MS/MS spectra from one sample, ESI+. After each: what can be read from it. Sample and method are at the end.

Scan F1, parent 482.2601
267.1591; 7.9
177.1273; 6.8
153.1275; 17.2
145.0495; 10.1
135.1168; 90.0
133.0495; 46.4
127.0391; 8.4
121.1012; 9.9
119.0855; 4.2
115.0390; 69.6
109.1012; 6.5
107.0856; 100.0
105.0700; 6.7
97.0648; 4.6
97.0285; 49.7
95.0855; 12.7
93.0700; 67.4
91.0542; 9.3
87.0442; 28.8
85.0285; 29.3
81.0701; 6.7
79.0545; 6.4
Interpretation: Likely formula C21H36O11 ([M+NH4]+, ion C21H40NO11+). Likely class: Prenol lipids. tR 134 s.
Annotated peaks: m/z 79.0545 C6H7+ | m/z 81.0701 C6H9+ | m/z 85.0285 C4H5O2+ | m/z 87.0442 C4H7O2+ | m/z 91.0542 C7H7+ | m/z 93.0700 C7H9+ | m/z 95.0855 C7H11+ | m/z 97.0285 C5H5O2+ | m/z 97.0648 C6H9O+ | m/z 105.0700 C8H9+ | m/z 107.0856 C8H11+ | m/z 109.1012 C8H13+ | m/z 115.0390 C5H7O3+ | m/z 119.0855 C9H11+ | m/z 121.1012 C9H13+ | m/z 127.0391 C6H7O3+ | m/z 133.0495 C5H9O4+ | m/z 135.1168 C10H15+ | m/z 145.0495 C6H9O4+ | m/z 153.1275 C10H17O+ | m/z 177.1273 C12H17O+

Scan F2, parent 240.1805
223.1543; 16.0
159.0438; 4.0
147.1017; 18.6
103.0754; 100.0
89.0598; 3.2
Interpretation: Best structure, with high confidence: Tetraglyme, COCCOCCOCCOCCOC (C10H22O5, [M+NH4]+). tR 118 s.
Structure candidates for C10H22O5 [M+NH4]+, most likely first: Tetraglyme, COCCOCCOCCOCCOC: 97% | none of these: 3%
Annotated peaks: m/z 103.0754 C5H11O2+ from *CCOCCOC | m/z 147.1017 C7H15O3+ from *CCOCCOCCOC | m/z 223.1543 C10H23O5+ (NH3 lost)

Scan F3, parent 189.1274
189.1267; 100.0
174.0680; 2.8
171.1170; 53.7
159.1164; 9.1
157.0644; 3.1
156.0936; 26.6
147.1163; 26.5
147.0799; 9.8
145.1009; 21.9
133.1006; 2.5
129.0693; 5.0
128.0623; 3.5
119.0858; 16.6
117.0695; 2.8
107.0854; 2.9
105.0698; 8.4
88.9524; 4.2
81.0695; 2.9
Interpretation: Ion formula C13H17O+; adduct and structure open. tR 113 s.
Annotated peaks: m/z 81.0695 C6H9+ | m/z 105.0698 C8H9+ (C5H8O lost) | m/z 107.0854 C8H11+ (C5H6O lost) | m/z 117.0695 C9H9+ (C4H8O lost) | m/z 119.0858 C9H11+ (C4H6O lost) | m/z 129.0693 C10H9+ (C3H8O lost) | m/z 133.1006 C10H13+ (C3H4O lost) | m/z 145.1009 C11H13+ (C2H4O lost) | m/z 147.0799 C10H11O+ (C3H6 lost) | m/z 147.1163 C11H15+ (C2H2O lost) | m/z 156.0936 C12H12+• | m/z 159.1164 C12H15+ (CH2O lost) | m/z 171.1170 C13H15+ (H2O lost) | m/z 189.1267 C13H17O+ (precursor)

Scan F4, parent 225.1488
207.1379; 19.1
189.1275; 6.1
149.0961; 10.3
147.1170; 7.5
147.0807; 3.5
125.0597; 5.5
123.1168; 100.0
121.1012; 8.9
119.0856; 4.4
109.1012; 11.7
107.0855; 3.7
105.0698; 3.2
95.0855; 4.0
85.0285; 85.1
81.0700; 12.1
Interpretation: Ion formula C13H21O3+; adduct and structure open. tR 113 s.
Annotated peaks: m/z 81.0700 C6H9+ | m/z 85.0285 C4H5O2+ | m/z 109.1012 C8H13+ | m/z 119.0856 C9H11+ | m/z 121.1012 C9H13+ | m/z 123.1168 C9H15+ | m/z 125.0597 C7H9O2+ | m/z 147.1170 C11H15+ (C2H6O3 lost) | m/z 149.0961 C10H13O+ (C3H8O2 lost) | m/z 189.1275 C13H17O+ (2 H2O lost) | m/z 207.1379 C13H19O2+ (H2O lost)

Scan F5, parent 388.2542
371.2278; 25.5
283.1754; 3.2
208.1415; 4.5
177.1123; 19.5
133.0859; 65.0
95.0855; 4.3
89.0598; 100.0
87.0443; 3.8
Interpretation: Best structure, with high confidence: Octaethylene glycol, OCCOCCOCCOCCOCCOCCOCCOCCO (C16H34O9, [M+NH4]+). Likely class: Organooxygen compounds. tR 118 s.
Structure candidates for C16H34O9 [M+NH4]+, most likely first: Octaethylene glycol, OCCOCCOCCOCCOCCOCCOCCOCCO: 90% | none of these: 10%
Annotated peaks: m/z 89.0598 C4H9O2+ from *CCOCCO | m/z 95.0855 C7H11+ | m/z 133.0859 C6H13O3+ from *CCOCCOCCO | m/z 177.1123 C8H17O4+ from *CCOCCOCCOCCO | m/z 371.2278 C16H35O9+ (NH3 lost)

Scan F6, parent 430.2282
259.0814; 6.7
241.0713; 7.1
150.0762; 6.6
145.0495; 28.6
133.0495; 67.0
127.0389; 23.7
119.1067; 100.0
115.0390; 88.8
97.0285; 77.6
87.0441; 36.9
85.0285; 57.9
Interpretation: Ion formula C17H36NO11+; adduct and structure open. tR 119 s.
Annotated peaks: m/z 85.0285 C4H5O2+ | m/z 87.0441 C4H7O2+ | m/z 97.0285 C5H5O2+ | m/z 115.0390 C5H7O3+ | m/z 119.1067 C6H15O2+ | m/z 127.0389 C6H7O3+ | m/z 133.0495 C5H9O4+ | m/z 145.0495 C6H9O4+ | m/z 150.0762 C5H12NO4+

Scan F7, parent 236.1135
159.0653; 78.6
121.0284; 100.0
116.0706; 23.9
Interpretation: Ion formula C9H18NO6+; adduct and structure open. tR 126 s.
Annotated peaks: m/z 121.0284 C7H5O2+ | m/z 159.0653 C7H11O4+ (C2H7NO2 lost)

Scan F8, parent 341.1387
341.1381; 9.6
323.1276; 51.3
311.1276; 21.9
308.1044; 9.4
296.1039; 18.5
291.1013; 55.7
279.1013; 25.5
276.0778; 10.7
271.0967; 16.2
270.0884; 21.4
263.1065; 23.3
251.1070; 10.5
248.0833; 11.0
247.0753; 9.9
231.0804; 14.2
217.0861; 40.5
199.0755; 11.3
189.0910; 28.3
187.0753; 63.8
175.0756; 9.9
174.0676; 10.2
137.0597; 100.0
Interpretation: Ion formula C20H21O5+; adduct and structure open. tR 113 s.
Annotated peaks: m/z 137.0597 C8H9O2+ | m/z 174.0676 C11H10O2+• | m/z 175.0756 C11H11O2+ | m/z 187.0753 C12H11O2+ | m/z 189.0910 C12H13O2+ | m/z 199.0755 C13H11O2+ | m/z 217.0861 C13H13O3+ | m/z 231.0804 C17H11O+ | m/z 247.0753 C17H11O2+ (C3H10O3 lost) | m/z 248.0833 C17H12O2+• | m/z 251.1070 C17H15O2+ (C3H6O3 lost) | m/z 263.1065 C18H15O2+ (C2H6O3 lost) | m/z 270.0884 C16H14O4+• | m/z 271.0967 C16H15O4+ (C4H6O lost) | m/z 276.0778 C18H12O3+• | m/z 279.1013 C18H15O3+ (C2H6O2 lost) | m/z 291.1013 C19H15O3+ (CH6O2 lost) | m/z 296.1039 C18H16O4+• | m/z 311.1276 C19H19O4+ (CH2O lost) | m/z 323.1276 C20H19O4+ (H2O lost) | m/z 341.1381 C20H21O5+ (precursor)

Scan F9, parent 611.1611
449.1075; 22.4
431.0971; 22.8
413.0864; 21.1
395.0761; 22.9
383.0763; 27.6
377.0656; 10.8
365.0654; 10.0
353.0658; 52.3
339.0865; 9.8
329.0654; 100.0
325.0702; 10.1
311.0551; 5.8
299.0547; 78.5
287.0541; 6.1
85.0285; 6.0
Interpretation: Ion formula C27H31O16+; adduct and structure open. Likely class: Flavonoids. tR 131 s.
Annotated peaks: m/z 85.0285 C4H5O2+ | m/z 287.0541 C15H11O6+ | m/z 299.0547 C16H11O6+ | m/z 311.0551 C17H11O6+ | m/z 325.0702 C18H13O6+ | m/z 329.0654 C17H13O7+ | m/z 339.0865 C19H15O6+ | m/z 353.0658 C19H13O7+ | m/z 383.0763 C20H15O8+ | m/z 413.0864 C21H17O9+ | m/z 431.0971 C21H19O10+ | m/z 449.1075 C21H21O11+

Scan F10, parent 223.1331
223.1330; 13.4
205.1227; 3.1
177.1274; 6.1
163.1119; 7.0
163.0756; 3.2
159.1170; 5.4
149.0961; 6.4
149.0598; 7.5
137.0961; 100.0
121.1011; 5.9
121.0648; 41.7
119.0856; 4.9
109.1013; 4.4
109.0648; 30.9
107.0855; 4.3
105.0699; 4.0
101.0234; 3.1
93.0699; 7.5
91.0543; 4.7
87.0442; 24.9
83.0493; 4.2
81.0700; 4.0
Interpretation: Ion formula C13H19O3+; adduct and structure open. tR 137 s.
Annotated peaks: m/z 81.0700 C6H9+ | m/z 83.0493 C5H7O+ | m/z 87.0442 C4H7O2+ | m/z 91.0543 C7H7+ | m/z 93.0699 C7H9+ | m/z 105.0699 C8H9+ | m/z 107.0855 C8H11+ | m/z 109.0648 C7H9O+ | m/z 109.1013 C8H13+ | m/z 119.0856 C9H11+ | m/z 121.0648 C8H9O+ | m/z 121.1011 C9H13+ | m/z 137.0961 C9H13O+ (C4H6O2 lost) | m/z 149.0598 C9H9O2+ (C4H10O lost) | m/z 149.0961 C10H13O+ (C3H6O2 lost) | m/z 159.1170 C12H15+ (CH2O2 + H2O lost) | m/z 163.1119 C11H15O+ (C2H4O2 lost) | m/z 177.1274 C12H17O+ (CH2O2 lost) | m/z 223.1330 C13H19O3+ (precursor)

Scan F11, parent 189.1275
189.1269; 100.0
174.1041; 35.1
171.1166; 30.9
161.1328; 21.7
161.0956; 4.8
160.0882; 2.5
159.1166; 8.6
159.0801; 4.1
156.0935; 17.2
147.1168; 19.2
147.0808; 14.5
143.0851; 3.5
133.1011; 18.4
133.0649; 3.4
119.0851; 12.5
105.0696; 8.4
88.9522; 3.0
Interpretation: Ion formula C13H17O+; adduct and structure open. tR 137 s.
Annotated peaks: m/z 105.0696 C8H9+ (C5H8O lost) | m/z 119.0851 C9H11+ (C4H6O lost) | m/z 133.0649 C9H9O+ (C4H8 lost) | m/z 133.1011 C10H13+ (C3H4O lost) | m/z 143.0851 C11H11+ (C2H6O lost) | m/z 147.0808 C10H11O+ (C3H6 lost) | m/z 147.1168 C11H15+ (C2H2O lost) | m/z 156.0935 C12H12+• | m/z 159.0801 C11H11O+ (C2H6 lost) | m/z 159.1166 C12H15+ (CH2O lost) | m/z 161.0956 C11H13O+ (C2H4 lost) | m/z 161.1328 C12H17+ (CO lost) | m/z 171.1166 C13H15+ (H2O lost) | m/z 174.1041 C12H14O+• | m/z 189.1269 C13H17O+ (precursor)

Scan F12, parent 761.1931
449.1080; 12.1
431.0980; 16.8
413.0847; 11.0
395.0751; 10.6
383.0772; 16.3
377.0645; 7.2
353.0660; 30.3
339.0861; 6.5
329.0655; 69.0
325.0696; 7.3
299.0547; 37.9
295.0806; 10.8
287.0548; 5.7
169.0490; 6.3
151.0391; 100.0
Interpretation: Likely formula C35H36O19 ([M+H]+, ion C35H37O19+). tR 136 s.
Structure candidates for C35H36O19 [M+H]+, most likely first: COc1cc(C(=O)OCC2OC(OC3C(c4c(O)cc5oc(-c6ccc(O)c(O)c6)cc(=O)c5c4O)OC(CO)C(O)C3O)C(O)C(O)C2O)ccc1O (in silico): 16% | COc1cc(C(=O)OCC2OC(Oc3cc4oc(-c5ccc(O)c(O)c5)cc(=O)c4c(O)c3C3OC(CO)C(O)C(O)C3O)C(O)C(O)C2O)ccc1O (in silico): 6% | none of these: 78%
Annotated peaks: m/z 151.0391 C8H7O3+ | m/z 169.0490 C8H9O4+ | m/z 287.0548 C15H11O6+ | m/z 295.0806 C14H15O7+ | m/z 299.0547 C16H11O6+ | m/z 325.0696 C18H13O6+ | m/z 329.0655 C17H13O7+ | m/z 339.0861 C19H15O6+ | m/z 353.0660 C19H13O7+ | m/z 377.0645 C21H13O7+ | m/z 383.0772 C20H15O8+ | m/z 395.0751 C21H15O8+ | m/z 431.0980 C21H19O10+ | m/z 449.1080 C21H21O11+

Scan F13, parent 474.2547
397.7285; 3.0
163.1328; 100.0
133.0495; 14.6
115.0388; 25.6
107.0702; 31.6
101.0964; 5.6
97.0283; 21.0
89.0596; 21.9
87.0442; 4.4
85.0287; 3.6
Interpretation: Likely formula C19H36O12 ([M+NH4]+, ion C19H40NO12+). Likely class: Organooxygen compounds. tR 134 s.
Annotated peaks: m/z 87.0442 C4H7O2+ | m/z 89.0596 C4H9O2+ | m/z 97.0283 C5H5O2+ | m/z 101.0964 C6H13O+ | m/z 107.0702 C4H11O3+ | m/z 115.0388 C5H7O3+ | m/z 133.0495 C5H9O4+ | m/z 163.1328 C8H19O3+

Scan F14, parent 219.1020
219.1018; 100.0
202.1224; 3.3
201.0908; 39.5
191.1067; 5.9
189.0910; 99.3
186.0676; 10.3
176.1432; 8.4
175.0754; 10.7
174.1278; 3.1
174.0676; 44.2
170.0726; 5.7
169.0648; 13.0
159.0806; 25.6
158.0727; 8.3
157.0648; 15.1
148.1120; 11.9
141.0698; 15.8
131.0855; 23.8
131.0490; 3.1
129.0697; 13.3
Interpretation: Ion formula C13H15O3+; adduct and structure open. tR 124 s.
Annotated peaks: m/z 129.0697 C10H9+ (C3H6O3 lost) | m/z 131.0855 C10H11+ (C3H4O3 lost) | m/z 141.0698 C11H9+ (C2H6O3 lost) | m/z 157.0648 C11H9O+ (C2H6O2 lost) | m/z 159.0806 C11H11O+ (C2H4O2 lost) | m/z 169.0648 C12H9O+ (CH6O2 lost) | m/z 174.0676 C11H10O2+• | m/z 175.0754 C11H11O2+ (C2H4O lost) | m/z 186.0676 C12H10O2+• | m/z 189.0910 C12H13O2+ (CH2O lost) | m/z 191.1067 C12H15O2+ (CO lost) | m/z 201.0908 C13H13O2+ (H2O lost) | m/z 219.1018 C13H15O3+ (precursor)

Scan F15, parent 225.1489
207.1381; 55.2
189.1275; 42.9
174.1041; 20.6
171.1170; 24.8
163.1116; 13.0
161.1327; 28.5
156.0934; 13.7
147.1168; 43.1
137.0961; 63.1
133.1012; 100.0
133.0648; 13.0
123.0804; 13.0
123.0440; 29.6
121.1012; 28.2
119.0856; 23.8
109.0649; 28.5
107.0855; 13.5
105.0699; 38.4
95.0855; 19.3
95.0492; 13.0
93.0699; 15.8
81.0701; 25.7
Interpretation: Ion formula C13H21O3+; adduct and structure open. tR 136 s.
Annotated peaks: m/z 81.0701 C6H9+ | m/z 93.0699 C7H9+ | m/z 95.0492 C6H7O+ | m/z 95.0855 C7H11+ | m/z 105.0699 C8H9+ | m/z 107.0855 C8H11+ | m/z 109.0649 C7H9O+ | m/z 119.0856 C9H11+ | m/z 121.1012 C9H13+ | m/z 123.0440 C7H7O2+ | m/z 123.0804 C8H11O+ | m/z 133.1012 C10H13+ (C3H8O3 lost) | m/z 137.0961 C9H13O+ (C4H8O2 lost) | m/z 147.1168 C11H15+ (C2H6O3 lost) | m/z 156.0934 C12H12+• | m/z 161.1327 C12H17+ (CH2O2 + H2O lost) | m/z 163.1116 C11H15O+ (C2H6O2 lost) | m/z 171.1170 C13H15+ (3 H2O lost) | m/z 174.1041 C12H14O+• | m/z 189.1275 C13H17O+ (2 H2O lost) | m/z 207.1381 C13H19O2+ (H2O lost)

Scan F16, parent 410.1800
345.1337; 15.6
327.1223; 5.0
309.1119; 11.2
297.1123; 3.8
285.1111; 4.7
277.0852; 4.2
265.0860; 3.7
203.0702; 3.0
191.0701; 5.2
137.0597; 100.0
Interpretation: Likely formula C20H24O8 ([M+NH4]+, ion C20H28NO8+). tR 126 s.
Structure candidates for C20H24O8 [M+NH4]+, most likely first: Massoniresinol, COc1cc(CC2(O)COC(c3ccc(O)c(OC)c3)C2(O)CO)ccc1O: 9% | COc1cc(C2Oc3c(OC)cc(C(O)C(O)CO)cc3C2CO)ccc1O: 6% | none of these: 85%
Annotated peaks: m/z 137.0597 C8H9O2+ | m/z 191.0701 C11H11O3+ | m/z 277.0852 C18H13O3+ | m/z 285.1111 C17H17O4+ | m/z 309.1119 C19H17O4+ | m/z 327.1223 C19H19O5+ (CH9NO3 lost) | m/z 345.1337 C19H21O6+ (CH7NO2 lost)

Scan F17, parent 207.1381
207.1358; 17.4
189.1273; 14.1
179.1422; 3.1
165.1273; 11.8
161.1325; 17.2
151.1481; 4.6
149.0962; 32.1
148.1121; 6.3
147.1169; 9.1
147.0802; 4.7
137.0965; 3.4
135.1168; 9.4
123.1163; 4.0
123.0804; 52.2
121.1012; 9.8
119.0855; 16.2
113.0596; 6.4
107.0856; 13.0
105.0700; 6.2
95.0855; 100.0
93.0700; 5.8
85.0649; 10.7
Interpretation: Ion formula C13H19O2+; adduct and structure open. tR 117 s.
Annotated peaks: m/z 85.0649 C5H9O+ | m/z 93.0700 C7H9+ | m/z 95.0855 C7H11+ | m/z 105.0700 C8H9+ | m/z 107.0856 C8H11+ | m/z 113.0596 C6H9O2+ (C7H10 lost) | m/z 119.0855 C9H11+ (C4H8O2 lost) | m/z 121.1012 C9H13+ (C4H6O2 lost) | m/z 123.0804 C8H11O+ (C5H8O lost) | m/z 123.1163 C9H15+ (C4H4O2 lost) | m/z 135.1168 C10H15+ (C3H4O2 lost) | m/z 147.0802 C10H11O+ (C3H8O lost) | m/z 147.1169 C11H15+ (C2H4O2 lost) | m/z 149.0962 C10H13O+ (C3H6O lost) | m/z 151.1481 C11H19+ (C2O2 lost) | m/z 161.1325 C12H17+ (CH2O2 lost) | m/z 165.1273 C11H17O+ (C2H2O lost) | m/z 189.1273 C13H17O+ (H2O lost) | m/z 207.1358 C13H19O2+ (precursor)

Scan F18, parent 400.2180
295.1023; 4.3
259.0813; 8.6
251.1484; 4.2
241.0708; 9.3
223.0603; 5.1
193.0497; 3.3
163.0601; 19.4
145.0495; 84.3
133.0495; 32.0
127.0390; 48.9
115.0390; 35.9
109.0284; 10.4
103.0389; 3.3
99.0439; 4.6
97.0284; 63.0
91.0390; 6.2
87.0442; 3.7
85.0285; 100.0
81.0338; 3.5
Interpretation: Likely formula C16H30O10 ([M+NH4]+, ion C16H34NO10+). Likely class: Fatty Acyls. tR 117 s.
Structure candidates for C16H30O10 [M+NH4]+, most likely first: CC(C)CCOC1OC(COC2OCC(O)C(O)C2O)C(O)C(O)C1O: 13% | CCCCCOC1OC(COC2OCC(O)C(O)C2O)C(O)C(O)C1O (in silico): 7% | none of these: 80%
Annotated peaks: m/z 85.0285 C4H5O2+ | m/z 91.0390 C3H7O3+ | m/z 97.0284 C5H5O2+ | m/z 99.0439 C5H7O2+ | m/z 109.0284 C6H5O2+ | m/z 115.0390 C5H7O3+ | m/z 127.0390 C6H7O3+ | m/z 133.0495 C5H9O4+ | m/z 145.0495 C6H9O4+ | m/z 163.0601 C6H11O5+ | m/z 251.1484 C11H23O6+

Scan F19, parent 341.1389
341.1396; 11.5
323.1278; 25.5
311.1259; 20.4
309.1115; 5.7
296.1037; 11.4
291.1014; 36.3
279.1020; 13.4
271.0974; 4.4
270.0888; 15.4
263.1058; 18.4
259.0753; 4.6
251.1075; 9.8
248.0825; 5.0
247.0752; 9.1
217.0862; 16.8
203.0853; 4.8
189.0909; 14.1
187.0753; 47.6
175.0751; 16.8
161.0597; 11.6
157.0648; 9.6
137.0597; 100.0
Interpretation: Ion formula C20H21O5+; adduct and structure open. tR 135 s.
Annotated peaks: m/z 137.0597 C8H9O2+ | m/z 157.0648 C11H9O+ | m/z 161.0597 C10H9O2+ | m/z 175.0751 C11H11O2+ | m/z 187.0753 C12H11O2+ | m/z 189.0909 C12H13O2+ | m/z 203.0853 C16H11+ | m/z 217.0862 C13H13O3+ | m/z 247.0752 C17H11O2+ (C3H10O3 lost) | m/z 251.1075 C17H15O2+ (C3H6O3 lost) | m/z 259.0753 C18H11O2+ (C2H10O3 lost) | m/z 263.1058 C18H15O2+ (C2H6O3 lost) | m/z 270.0888 C16H14O4+• | m/z 271.0974 C16H15O4+ (C4H6O lost) | m/z 279.1020 C18H15O3+ (C2H6O2 lost) | m/z 291.1014 C19H15O3+ (CH6O2 lost) | m/z 296.1037 C18H16O4+• | m/z 309.1115 C19H17O4+ (CH4O lost) | m/z 323.1278 C20H19O4+ (H2O lost) | m/z 341.1396 C20H21O5+ (precursor)

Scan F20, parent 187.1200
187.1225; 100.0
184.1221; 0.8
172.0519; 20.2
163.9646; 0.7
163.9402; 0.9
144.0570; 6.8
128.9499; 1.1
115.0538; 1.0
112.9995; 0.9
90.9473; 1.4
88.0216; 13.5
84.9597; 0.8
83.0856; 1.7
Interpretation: Unassigned. tR 114 s.

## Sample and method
Sample origin: Cucumis melo
MS platform: q-exactive
Sample metadata: treatment: untreated seeds (control); material: stem; time: 45 days plant
Dataset: Bacterized plants 2 - control and 3610
MassIVE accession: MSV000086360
